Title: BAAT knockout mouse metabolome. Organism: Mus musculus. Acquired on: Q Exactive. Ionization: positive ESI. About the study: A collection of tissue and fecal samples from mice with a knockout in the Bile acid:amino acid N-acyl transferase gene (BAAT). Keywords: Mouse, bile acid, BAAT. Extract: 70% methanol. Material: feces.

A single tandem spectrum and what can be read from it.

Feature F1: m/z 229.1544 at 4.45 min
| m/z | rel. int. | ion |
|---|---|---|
| 55.0180 | 66 | C3H3O+ (C8H18N2O2 lost) |
| 55.0544 | 20 | C4H7+ (C7H14N2O3 lost) |
| 59.0603 | 16 | C2H7N2+ (C9H14O3 lost) |
| 67.0542 | 5 | C5H7+ (C6H14N2O3 lost) |
| 69.0697 | 8 | C5H9+ (C6H12N2O3 lost) |
| 70.0649 | 14 | C4H8N+ (C7H13NO3 lost) |
| 81.0699 | 10 | C6H9+ (C5H12N2O3 lost) |
| 86.0964 | 6 | C5H12N+ (C6H9NO3 lost) |
| 96.0443 | 12 | C5H6NO+ (C6H15NO2 lost) |
| 97.1009 | 8 | C7H13+ (C4H8N2O3 lost) |
| 107.0853 | 5 | C8H11+ (C3H10N2O3 lost) |
| 116.0701 | 4 | C5H10NO2+ (C6H11NO lost) |
| 125.0959 | 80 | C8H13O+ (C3H8N2O2 lost) |
| 147.1164 | 10 |  |
| 151.1111 | 5 | C10H15O+ (CH6N2O2 lost) |
| 157.1019 | 5 |  |
| 165.1267 | 6 |  |
| 166.1220 | 13 | C10H16NO+ (CH5NO2 lost) |
| 183.1491 | 18 | C10H19N2O+ (CH2O2 lost) |
| 193.1216 | 7 |  |
| 212.1278 | 100 | C11H18NO3+ (NH3 lost) |
| 229.1565 | 27 | C11H21N2O3+ precursor |
Call: Ion C11H21N2O3+, likely [M+H]+ of C11H20N2O3; structure open. (p = 0.96)
